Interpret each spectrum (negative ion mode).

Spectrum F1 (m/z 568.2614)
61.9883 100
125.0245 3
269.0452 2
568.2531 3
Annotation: No annotation. Energy setting: 27.5.

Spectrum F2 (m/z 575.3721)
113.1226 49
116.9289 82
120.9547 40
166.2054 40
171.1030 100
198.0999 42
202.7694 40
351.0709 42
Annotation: Unassigned. Energy setting: 27.5.

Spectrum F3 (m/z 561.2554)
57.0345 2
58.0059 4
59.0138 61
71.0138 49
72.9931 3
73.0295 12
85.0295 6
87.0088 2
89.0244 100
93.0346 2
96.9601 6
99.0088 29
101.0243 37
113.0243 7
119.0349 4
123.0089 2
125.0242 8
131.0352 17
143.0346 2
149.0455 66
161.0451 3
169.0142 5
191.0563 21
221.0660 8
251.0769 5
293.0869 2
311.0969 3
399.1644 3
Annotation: Ion formula C26H41O13-; adduct and structure open. Energy setting: 27.5.
Peak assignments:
- m/z 59.0138 C2H3O2-
- m/z 71.0138 C3H3O2-
- m/z 73.0295 C3H5O2-
- m/z 85.0295 C4H5O2-
- m/z 89.0244 C3H5O3-
- m/z 99.0088 C4H3O3-
- m/z 101.0243 C4H5O3-
- m/z 113.0243 C5H5O3-
- m/z 119.0349 C4H7O4-
- m/z 125.0242 C6H5O3-
- m/z 131.0352 C5H7O4-
- m/z 149.0455 C5H9O5-
- m/z 169.0142 C7H5O5-
- m/z 191.0563 C7H11O6-
- m/z 251.0769 C9H15O8-

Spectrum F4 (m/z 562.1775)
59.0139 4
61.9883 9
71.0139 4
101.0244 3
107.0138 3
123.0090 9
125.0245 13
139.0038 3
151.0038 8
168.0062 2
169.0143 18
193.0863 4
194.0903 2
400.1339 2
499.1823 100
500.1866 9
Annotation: Unknown. Energy setting: 27.5.

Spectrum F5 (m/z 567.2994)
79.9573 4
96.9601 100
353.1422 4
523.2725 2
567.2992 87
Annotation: Likely formula C30H48O8S ([M-H]-, ion C30H47O8S-). Energy setting: 27.5.
Structure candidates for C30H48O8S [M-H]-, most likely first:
- CC(=O)OC1CC2(C)C3CCC4(C)C(CCC4C(C)C4OC4C(C)C(C)C)C3=CCC2C(OS(=O)(=O)O)C1O: 0.39
- CC(=O)OC1C(O)CC2(C)C3CCC4(C)C(CCC4C(C)C4OC4C(C)C(C)C)C3=CCC2C1OS(=O)(=O)O: 0.09
- other: 0.52
Peak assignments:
- m/z 96.9601 HO4S-
- m/z 567.2992 C30H47O8S- precursor

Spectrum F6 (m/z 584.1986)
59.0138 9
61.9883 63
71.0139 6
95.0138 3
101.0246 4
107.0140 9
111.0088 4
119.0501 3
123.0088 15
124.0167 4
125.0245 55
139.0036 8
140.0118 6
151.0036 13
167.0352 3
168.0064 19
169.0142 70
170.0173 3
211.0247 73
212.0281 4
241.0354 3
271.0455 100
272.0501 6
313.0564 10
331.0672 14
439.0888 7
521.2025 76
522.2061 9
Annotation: Ion formula C26H34NO14-; adduct and structure open. Energy setting: 27.5.
Peak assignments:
- m/z 59.0138 C2H3O2-
- m/z 71.0139 C3H3O2-
- m/z 111.0088 C5H3O3-
- m/z 125.0245 C6H5O3-
- m/z 168.0064 C7H4O5-•
- m/z 169.0142 C7H5O5-
- m/z 211.0247 C9H7O6-
- m/z 271.0455 C11H11O8-
- m/z 313.0564 C13H13O9-
- m/z 331.0672 C13H15O10-
- m/z 439.0888 C19H19O12-

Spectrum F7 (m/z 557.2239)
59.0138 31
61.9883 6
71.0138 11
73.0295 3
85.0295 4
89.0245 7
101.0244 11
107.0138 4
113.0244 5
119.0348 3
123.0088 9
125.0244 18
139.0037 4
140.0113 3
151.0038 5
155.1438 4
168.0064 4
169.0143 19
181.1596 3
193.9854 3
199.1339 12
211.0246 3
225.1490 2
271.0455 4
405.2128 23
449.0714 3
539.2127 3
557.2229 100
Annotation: Ion formula C26H37O13-; adduct and structure open. Energy setting: 27.5.
Peak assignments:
- m/z 59.0138 C2H3O2-
- m/z 71.0138 C3H3O2-
- m/z 73.0295 C3H5O2-
- m/z 85.0295 C4H5O2-
- m/z 89.0245 C3H5O3-
- m/z 101.0244 C4H5O3-
- m/z 113.0244 C5H5O3-
- m/z 119.0348 C4H7O4-
- m/z 125.0244 C6H5O3-
- m/z 155.1438 C10H19O-
- m/z 168.0064 C7H4O5-•
- m/z 169.0143 C7H5O5-
- m/z 181.1596 C12H21O-
- m/z 199.1339 C11H19O3-
- m/z 211.0246 C9H7O6-
- m/z 271.0455 C11H11O8-
- m/z 405.2128 C19H33O9-
- m/z 539.2127 C26H35O12-
- m/z 557.2229 C26H37O13- precursor

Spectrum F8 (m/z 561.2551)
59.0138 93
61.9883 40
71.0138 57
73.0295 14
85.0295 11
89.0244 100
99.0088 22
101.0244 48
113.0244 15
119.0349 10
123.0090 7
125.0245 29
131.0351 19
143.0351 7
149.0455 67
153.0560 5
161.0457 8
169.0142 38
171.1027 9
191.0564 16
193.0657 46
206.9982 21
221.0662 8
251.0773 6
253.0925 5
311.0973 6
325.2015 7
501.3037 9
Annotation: Ion formula C26H41O13-; adduct and structure open. Energy setting: 27.5.
Peak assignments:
- m/z 59.0138 C2H3O2-
- m/z 71.0138 C3H3O2-
- m/z 73.0295 C3H5O2-
- m/z 85.0295 C4H5O2-
- m/z 89.0244 C3H5O3-
- m/z 99.0088 C4H3O3-
- m/z 101.0244 C4H5O3-
- m/z 113.0244 C5H5O3-
- m/z 119.0349 C4H7O4-
- m/z 125.0245 C6H5O3-
- m/z 131.0351 C5H7O4-
- m/z 143.0351 C6H7O4-
- m/z 149.0455 C5H9O5-
- m/z 153.0560 C8H9O3-
- m/z 161.0457 C6H9O5-
- m/z 169.0142 C7H5O5-
- m/z 171.1027 C9H15O3-
- m/z 191.0564 C7H11O6-
- m/z 193.0657 C14H9O-
- m/z 221.0662 C8H13O7-
- m/z 251.0773 C9H15O8-
- m/z 253.0925 C9H17O8-
- m/z 325.2015 C18H29O5-

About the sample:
Source given for the study: Toxicodendron succedaneum
Instrument: Q Exactive
Data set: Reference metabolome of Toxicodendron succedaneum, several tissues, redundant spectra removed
